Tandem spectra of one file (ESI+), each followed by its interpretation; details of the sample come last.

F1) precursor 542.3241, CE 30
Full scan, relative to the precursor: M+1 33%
ms2 = [(184.0732, 999, "C5H15NO4P+")]
Annotation: Ion formula C28H49NO7P+; adduct and structure open. Class: Glycerophospholipids. (p = 1.00). Eluted at 1.6 min.

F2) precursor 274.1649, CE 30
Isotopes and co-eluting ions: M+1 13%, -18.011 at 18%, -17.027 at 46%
ms2 = [(239.1283, 999, "C13H19O4+ loss of H2O + NH3"), (221.1165, 871, "C13H17O3+ loss of 2 H2O + NH3"), (111.0801, 536, "C7H11O+"), (113.0597, 518, "C6H9O2+"), (101.0597, 484, "C5H9O2+"), (50.0056, 317), (193.1233, 293), (211.1315, 288, "C12H19O3+ loss of CH5NO2"), (174.1527, 278)]
Annotation: Ion C13H24NO5+, likely [M+NH4]+ of C13H20O5; structure open. (p = 0.93). Eluted at 1.6 min.

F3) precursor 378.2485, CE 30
ms2 = [(97.0645, 999, "C6H9O+"), (99.0438, 883, "C5H7O2+"), (115.0752, 534, "C6H11O2+"), (113.0598, 523, "C6H9O2+"), (101.0598, 522, "C5H9O2+"), (95.0851, 509, "C7H11+"), (57.0334, 478, "C3H5O+"), (55.0540, 457, "C4H7+"), (74.0963, 327)]
Annotation: Ion formula C18H36NO7+; adduct and structure open. (p = 0.90). Eluted at 1.6 min.

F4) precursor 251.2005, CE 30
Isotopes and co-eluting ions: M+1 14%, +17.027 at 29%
ms2 = [(251.2003, 999, "C16H27O2+ (precursor)"), (151.1114, 908, "C10H15O+"), (133.0646, 290, "C9H9O+"), (109.0647, 264, "C7H9O+"), (123.1170, 251, "C9H15+"), (97.0648, 203, "C6H9O+"), (123.0798, 181, "C8H11O+")]
Annotation: Ion formula C16H27O2+; adduct and structure open. (p = 0.99). Eluted at 1.7 min.

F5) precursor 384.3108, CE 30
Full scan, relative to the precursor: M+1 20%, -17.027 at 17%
ms2 = [(384.3100, 999, "C22H42NO4+ (precursor)"), (85.0283, 699, "C4H5O2+"), (60.0807, 126, "C3H10N+"), (88.1123, 60, "C5H14N+"), (223.2056, 53, "C15H27O+"), (62.9427, 34)]
Annotation: Ion formula C22H42NO4+; adduct and structure open. (p = 0.98). Eluted at 1.7 min.

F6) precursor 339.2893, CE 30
ms2 = [(109.1008, 999, "C8H13+"), (137.1322, 957, "C10H17+"), (139.1116, 784, "C9H15O+"), (321.2813, 761), (155.1420, 759, "C10H19O+"), (220.7768, 744), (167.1441, 615), (121.1014, 574, "C9H13+"), (163.9626, 572)]
Annotation: Ion formula C21H39O3+; adduct and structure open. (p = 0.91). Eluted at 1.7 min.

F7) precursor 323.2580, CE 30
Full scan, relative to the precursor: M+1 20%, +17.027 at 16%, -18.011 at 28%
ms2 = [(305.2478, 999, "C20H33O2+ loss of H2O"), (127.1118, 725, "C8H15O+"), (235.1696, 597, "C15H23O2+ loss of C5H12O"), (135.1170, 304, "C10H15+"), (179.1439, 287), (111.0803, 271, "C7H11O+"), (323.2567, 259, "C20H35O3+ (precursor)"), (161.1324, 257, "C12H17+"), (83.0492, 256, "C5H7O+"), (109.1011, 253, "C8H13+")]
Annotation: Ion formula C20H35O3+; adduct and structure open. (p = 1.00). Eluted at 1.7 min.

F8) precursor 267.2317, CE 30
ms2 = [(195.1743, 999, "C13H23O+ loss of C4H8O"), (177.1641, 724, "C13H21+ loss of C4H10O2"), (137.1324, 697, "C10H17+"), (123.0803, 617, "C8H11O+"), (267.2314, 593, "C17H31O2+ (precursor)"), (109.1011, 521, "C8H13+"), (169.0861, 478), (113.0600, 471, "C6H9O2+"), (127.1118, 465, "C8H15O+"), (135.1174, 464, "C10H15+")]
Annotation: Ion C17H31O2+, likely [M+H]+ of C17H30O2; structure open. (p = 0.92). Eluted at 1.7 min.
Chance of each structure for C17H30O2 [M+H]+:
  13-hydroxy-5,9,13-trimethyltetradeca-4,6-dien-3-one, CCC(=O)C=C(C)C=CCC(C)CCCC(C)(C)O (32%)
  Hydroprene, CCOC(=O)C=C(C)C=CCC(C)CCCC(C)C (6%)
  not listed (62%)

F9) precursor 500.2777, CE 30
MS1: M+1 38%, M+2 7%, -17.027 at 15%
ms2 = [(359.2571, 999, "C23H35O3+"), (81.0699, 206, "C6H9+"), (95.0851, 194, "C7H11+"), (119.0858, 191, "C9H11+"), (117.0694, 162, "C9H9+"), (79.0542, 159, "C6H7+"), (129.0552, 151, "C6H9O3+"), (131.0852, 151, "C10H11+"), (133.1010, 136, "C10H13+"), (109.1010, 125, "C8H13+")]
Annotation: Fragments are those of a lysophosphatidylethanolamine. Mass fits LPE 20:5, C25H42NO7P, as [M+H]+. Eluted at 1.7 min.

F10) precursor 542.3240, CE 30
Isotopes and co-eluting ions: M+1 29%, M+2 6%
ms2 = [(184.0733, 999, "C5H15NO4P+"), (104.1068, 125, "C5H14NO+"), (542.3233, 34, "C28H49NO7P+ (precursor)"), (86.0962, 34)]
Annotation: Level 3: LPC 20:5 | C28H48NO7P | [M+H]+. Double-bond position and branching are not determined. Eluted at 1.7 min.

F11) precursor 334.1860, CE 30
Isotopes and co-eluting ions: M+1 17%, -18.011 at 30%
ms2 = [(97.0648, 999, "C6H9O+"), (101.0597, 796, "C5H9O2+"), (113.0599, 754, "C6H9O2+"), (131.0704, 419, "C6H11O3+"), (99.0441, 330, "C5H7O2+"), (115.0753, 330, "C6H11O2+"), (120.0573, 313, "C8H8O+•"), (55.0544, 297, "C4H7+"), (97.0573, 278), (123.0810, 271, "C8H11O+")]
Annotation: Ion formula C15H28NO7+; adduct and structure open. (p = 0.97). Eluted at 1.7 min.

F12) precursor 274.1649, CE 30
ms2 = [(239.1272, 999, "C13H19O4+ loss of H2O + NH3"), (257.1373, 717, "C13H21O5+ loss of NH3"), (211.1328, 633, "C12H19O3+ loss of CH5NO2"), (193.1225, 495, "C12H17O2+ loss of CH7NO3"), (221.1180, 487), (111.0801, 397, "C7H11O+"), (116.8931, 367), (93.9066, 355), (242.2559, 344), (60.0440, 328)]
Annotation: Ion formula C13H24NO5+; adduct and structure open. (p = 1.00). Eluted at 1.7 min.

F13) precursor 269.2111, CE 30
ms2 = [(109.1014, 999, "C8H13+"), (123.1170, 997, "C9H15+"), (165.0912, 997), (251.2005, 804, "C16H27O2+ loss of H2O"), (57.0701, 689, "C4H9+"), (163.1122, 615)]
Annotation: Ion formula C16H29O3+; adduct and structure open. (p = 0.91). Eluted at 1.7 min.

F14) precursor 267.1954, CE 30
ms2 = [(195.1745, 999, "C13H23O+ loss of C3H4O2"), (177.1635, 889, "C13H21+ loss of C3H6O3"), (135.1170, 533, "C10H15+"), (98.9842, 528), (137.1327, 528, "C10H17+"), (123.1171, 404, "C9H15+"), (121.1013, 360, "C9H13+"), (83.0856, 344, "C6H11+"), (109.1006, 334, "C8H13+"), (97.1010, 304, "C7H13+")]
Annotation: Ion formula C16H27O3+; adduct and structure open. (p = 0.99). Eluted at 1.7 min.

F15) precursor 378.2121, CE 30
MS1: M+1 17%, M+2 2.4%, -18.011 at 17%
ms2 = [(99.0441, 999, "C5H7O2+"), (97.0646, 636, "C6H9O+"), (115.0753, 466, "C6H11O2+"), (57.0335, 415, "C3H5O+"), (113.0599, 406, "C6H9O2+"), (71.0491, 298, "C4H7O+"), (131.0702, 296, "C6H11O3+"), (101.0594, 252, "C5H9O2+"), (170.2127, 249), (85.0645, 217, "C5H9O+")]
Annotation: Ion formula C17H32NO8+; adduct and structure open. (p = 0.98). Eluted at 1.7 min.

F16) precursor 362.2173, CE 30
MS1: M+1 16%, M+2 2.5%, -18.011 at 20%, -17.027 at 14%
ms2 = [(99.0441, 999, "C5H7O2+"), (97.0649, 516, "C6H9O+"), (115.0749, 455, "C6H11O2+"), (113.0594, 419, "C6H9O2+"), (57.0331, 309, "C3H5O+"), (111.0804, 301, "C7H11O+")]
Annotation: Ion formula C17H32NO7+; adduct and structure open. (p = 0.97). Eluted at 1.7 min.

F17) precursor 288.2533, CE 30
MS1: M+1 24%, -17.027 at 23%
ms2 = [(106.0860, 999, "C4H12NO2+"), (88.0754, 527, "C4H10NO+"), (227.2012, 281), (288.2521, 122, "C16H34NO3+ (precursor)"), (101.0596, 87, "C5H9O2+"), (118.0085, 81)]
Annotation: [M+H]+ of C16H33NO3: Lauryl diethanolamide, CCCCCCCCCCCC(=O)N(CCO)CCO, or an isomer much like it. Class: Fatty Acyls. (p = 0.99). Eluted at 1.8 min.
Chance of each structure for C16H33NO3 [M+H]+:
  Lauryl diethanolamide, CCCCCCCCCCCC(=O)N(CCO)CCO (16%)
  not listed (84%)

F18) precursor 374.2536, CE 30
ms2 = [(88.1118, 999, "C5H14N+"), (74.0963, 640, "C4H12N+"), (123.0797, 590, "C8H11O+"), (51.9401, 469), (323.3206, 468)]
Annotation: Ion formula C19H36NO6+; adduct and structure open. (p = 0.90). Eluted at 1.8 min.

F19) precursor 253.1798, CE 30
ms2 = [(113.0595, 999, "C6H9O2+"), (149.1329, 746, "C11H17+"), (153.1257, 635), (123.0797, 567, "C8H11O+"), (193.1221, 565, "C12H17O2+ loss of C3H8O"), (160.0445, 460), (125.0959, 458, "C8H13O+")]
Annotation: Ion formula C15H25O3+; adduct and structure open. (p = 0.93). Eluted at 1.8 min.

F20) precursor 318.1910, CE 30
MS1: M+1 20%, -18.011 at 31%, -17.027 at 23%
ms2 = [(99.0441, 999, "C5H7O2+"), (97.0648, 953, "C6H9O+"), (113.0597, 631, "C6H9O2+"), (101.0595, 593, "C5H9O2+"), (157.0858, 548, "C8H13O3+"), (137.0962, 411, "C9H13O+"), (111.0802, 300, "C7H11O+"), (64.0026, 295), (179.9878, 287), (155.0093, 260)]
Annotation: Ion formula probably C15H28NO6+. (p = 0.87). Eluted at 1.8 min.

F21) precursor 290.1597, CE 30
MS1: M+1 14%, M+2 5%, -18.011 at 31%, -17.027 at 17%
ms2 = [(169.0860, 999, "C9H13O3+"), (127.0751, 378, "C7H11O2+"), (227.1279, 272, "C12H19O4+ loss of CH5NO2"), (185.1170, 272, "C10H17O3+"), (101.0594, 247, "C5H9O2+"), (288.1317, 167), (167.1072, 159, "C10H15O2+"), (89.1091, 146)]
Annotation: Ion C13H24NO6+, likely [M+NH4]+ of C13H20O6; structure open. (p = 0.85). Eluted at 1.8 min.

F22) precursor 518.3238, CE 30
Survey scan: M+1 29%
ms2 = [(184.0732, 999, "C5H15NO4P+"), (104.1067, 317, "C5H14NO+"), (518.3222, 93, "C26H49NO7P+ (precursor)"), (500.3112, 39), (86.0960, 36)]
Annotation: LPC 18:3, C26H48NO7P, [M+H]+; lysophosphatidylcholine by its class-specific fragments. Eluted at 1.8 min.

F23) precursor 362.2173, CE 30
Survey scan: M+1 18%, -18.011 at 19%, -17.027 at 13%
ms2 = [(99.0439, 999, "C5H7O2+"), (97.0648, 761, "C6H9O+"), (113.0596, 613, "C6H9O2+"), (123.0809, 586, "C8H11O+"), (104.9926, 517), (101.0594, 429, "C5H9O2+"), (157.0866, 411, "C8H13O3+")]
Annotation: Ion formula C17H32NO7+; adduct and structure open. (p = 0.97). Eluted at 1.8 min.
Chance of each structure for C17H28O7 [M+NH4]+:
  [6-oxo-6-(2-prop-2-enoyloxyethoxy)hexyl] 6-hydroxyhexanoate, C=CC(=O)OCCOC(=O)CCCCCOC(=O)CCCCCO (11%)
  C=CC(=O)OCCCOC(C1COC(C)(C)O1)C1COC(C)(C)O1 (4%)
  not listed (85%)

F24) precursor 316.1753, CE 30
ms2 = [(111.0439, 999, "C6H7O2+"), (102.0912, 846, "C5H12NO+"), (111.0807, 570, "C7H11O+")]
Annotation: Ion formula C15H26NO6+; adduct and structure open. (p = 0.91). Eluted at 1.9 min.

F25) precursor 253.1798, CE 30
ms2 = [(123.0801, 999, "C8H11O+"), (113.0599, 781, "C6H9O2+"), (115.0744, 739, "C6H11O2+"), (109.1016, 630, "C8H13+")]
Annotation: Ion formula C15H25O3+; adduct and structure open. (p = 0.98). Eluted at 1.9 min.

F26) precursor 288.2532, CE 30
ms2 = [(106.0858, 999, "C4H12NO2+"), (88.0755, 460, "C4H10NO+"), (227.2008, 315, "C14H27O2+ loss of C2H7NO"), (68.0760, 159)]
Annotation: [M+H]+ of C16H33NO3: Lauryl diethanolamide, CCCCCCCCCCCC(=O)N(CCO)CCO, or an isomer much like it. (p = 0.99). Eluted at 1.9 min.
Chance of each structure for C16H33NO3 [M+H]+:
  Lauryl diethanolamide, CCCCCCCCCCCC(=O)N(CCO)CCO (16%)
  not listed (84%)

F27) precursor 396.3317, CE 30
ms2 = [(133.0859, 999, "C6H13O3+"), (89.0598, 594, "C4H9O2+"), (119.0850, 501, "C9H11+"), (71.0853, 498, "C5H11+"), (85.1010, 376, "C6H13+"), (268.6992, 337), (196.9570, 287), (239.1493, 280, "C10H23O6+"), (103.1250, 263)]
Annotation: Ion C20H46NO6+, likely [M+NH4]+ of C20H42O6; structure open. (p = 0.91). Eluted at 1.9 min.
Chance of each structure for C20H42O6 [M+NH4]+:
  2-[2-[2-[2-(2-decoxyethoxy)ethoxy]ethoxy]ethoxy]ethanol, CCCCCCCCCCOCCOCCOCCOCCOCCO (14%)
  CCCCCCCCC(C)OCCOCCOCCOCCOCCO (13%)
  CCCCCCC(C)CCOCCOCCOCCOCCOCCO (4%)
  CCCCCCCC(CC)OCCOCCOCCOCCOCCO (3%)
  not listed (66%)

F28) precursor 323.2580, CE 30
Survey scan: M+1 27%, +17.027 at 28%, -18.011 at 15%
ms2 = [(127.1114, 999, "C8H15O+"), (179.1435, 579, "C12H19O+"), (161.1326, 440, "C12H17+"), (197.1538, 393, "C12H21O2+"), (323.2585, 304, "C20H35O3+ (precursor)"), (83.0491, 299, "C5H7O+"), (137.1322, 277, "C10H17+"), (305.2469, 207, "C20H33O2+ loss of H2O"), (109.1014, 197, "C8H13+"), (123.1166, 192, "C9H15+")]
Annotation: Ion formula C20H35O3+; adduct and structure open. (p = 1.00). Eluted at 1.9 min.

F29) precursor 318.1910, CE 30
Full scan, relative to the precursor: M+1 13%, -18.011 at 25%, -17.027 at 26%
ms2 = [(99.0442, 999, "C5H7O2+"), (97.0647, 649, "C6H9O+"), (157.0858, 453, "C8H13O3+"), (113.0594, 438, "C6H9O2+"), (115.0752, 417, "C6H11O2+"), (101.0594, 386, "C5H9O2+"), (109.0648, 225, "C7H9O+"), (61.9304, 205), (83.0856, 200, "C6H11+")]
Annotation: Ion C15H28NO6+, likely [M+NH4]+ of C15H24O6; structure open. (p = 0.90). Eluted at 1.9 min.

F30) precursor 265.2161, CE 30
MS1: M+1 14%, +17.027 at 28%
ms2 = [(165.1267, 999, "C11H17O+"), (265.2173, 879, "C17H29O2+ (precursor)"), (89.9880, 694), (109.1010, 684, "C8H13+")]
Annotation: Ion formula C17H29O2+; adduct and structure open. (p = 0.90). Eluted at 1.9 min.

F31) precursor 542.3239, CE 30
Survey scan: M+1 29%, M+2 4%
ms2 = [(184.0732, 999, "C5H15NO4P+"), (104.1068, 645, "C5H14NO+"), (542.3236, 160, "C28H49NO7P+ (precursor)"), (524.3133, 75, "C28H47NO6P+ loss of H2O"), (86.0963, 69, "C5H12N+")]
Annotation: LPC 20:5, C28H48NO7P, [M+H]+; lysophosphatidylcholine by its class-specific fragments. Eluted at 1.9 min.

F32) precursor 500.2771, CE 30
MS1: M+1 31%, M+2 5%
ms2 = [(359.2579, 999, "C23H35O3+"), (95.0852, 167, "C7H11+"), (121.1008, 165, "C9H13+"), (62.0601, 147, "C2H8NO+"), (119.0854, 138, "C9H11+"), (131.0856, 136, "C10H11+"), (129.0544, 134, "C6H9O3+"), (81.0699, 129, "C6H9+"), (91.0545, 122, "C7H7+"), (88.1122, 119, "C5H14N+")]
Annotation: Level 3: LPE 20:5 | C25H42NO7P | [M+H]+. Eluted at 1.9 min.

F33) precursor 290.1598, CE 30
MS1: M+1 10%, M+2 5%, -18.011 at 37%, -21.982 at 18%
ms2 = [(169.0858, 999, "C9H13O3+"), (127.0754, 338, "C7H11O2+"), (227.1272, 277, "C12H19O4+ loss of CH5NO2"), (266.7235, 206), (219.0977, 201), (200.8963, 184)]
Annotation: Ion C13H24NO6+, likely [M+NH4]+ of C13H20O6; structure open. (p = 0.92). Eluted at 1.9 min.

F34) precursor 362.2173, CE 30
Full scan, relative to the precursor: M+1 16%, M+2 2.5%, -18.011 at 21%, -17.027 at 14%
ms2 = [(99.0443, 999, "C5H7O2+"), (113.0597, 593, "C6H9O2+"), (97.0647, 443, "C6H9O+"), (115.0756, 350, "C6H11O2+"), (131.0699, 320, "C6H11O3+"), (101.0598, 315, "C5H9O2+"), (214.9692, 313), (57.0336, 268, "C3H5O+")]
Annotation: Ion formula C17H32NO7+; adduct and structure open. (p = 0.97). Eluted at 1.9 min.

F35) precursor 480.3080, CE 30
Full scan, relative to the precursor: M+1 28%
ms2 = [(184.0733, 999, "C5H15NO4P+"), (104.1068, 819, "C5H14NO+"), (480.3115, 191, "C23H47NO7P+ (precursor)"), (462.2993, 189), (204.7654, 132), (99.0803, 106, "C6H11O+"), (474.9959, 100), (159.8601, 95)]
Annotation: Lipid: LPC 15:1 (C23H46NO7P, [M+H]+). The chain is known only by its carbons and double bonds. Eluted at 1.9 min.

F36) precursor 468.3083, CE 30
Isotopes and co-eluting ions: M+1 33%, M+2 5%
ms2 = [(184.0732, 999, "C5H15NO4P+"), (104.1068, 720, "C5H14NO+"), (468.3094, 224, "C22H47NO7P+ (precursor)"), (450.2989, 111), (86.0964, 66, "C5H12N+"), (89.0599, 38)]
Annotation: Lipid: LPC 14:0 (C22H46NO7P, [M+H]+). Eluted at 1.9 min.

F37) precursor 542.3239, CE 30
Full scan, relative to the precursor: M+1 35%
ms2 = [(184.0731, 999, "C5H15NO4P+"), (104.1071, 34)]
Annotation: lysophosphatidylcholine; LPC 20:5; C28H48NO7P; [M+H]+. Eluted at 2.0 min.

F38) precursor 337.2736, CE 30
ms2 = [(109.1012, 999, "C8H13+"), (111.0806, 767, "C7H11O+"), (174.1770, 643), (319.2633, 621, "C21H35O2+ loss of H2O"), (55.8992, 619)]
Annotation: Ion formula C21H37O3+; adduct and structure open. (p = 0.95). Eluted at 2.0 min.
Chance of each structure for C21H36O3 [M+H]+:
  3-Methyl-5-pentyl-2-furanundecanoic acid, CCCCCc1cc(C)c(CCCCCCCCCCC(=O)O)o1 (5%)
  C=C(CC(=O)C(C)CCCC1(C)OCC2(CC)CCC1O2)C(C)C (5%)
  COC(=O)C(C)=CCCC1(C)C(C)CCC2(C)C1CCCC2(C)O (5%)
  not listed (85%)

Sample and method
Mass spectrometer: Thermo Orbitrap ID-X Tribrid
Run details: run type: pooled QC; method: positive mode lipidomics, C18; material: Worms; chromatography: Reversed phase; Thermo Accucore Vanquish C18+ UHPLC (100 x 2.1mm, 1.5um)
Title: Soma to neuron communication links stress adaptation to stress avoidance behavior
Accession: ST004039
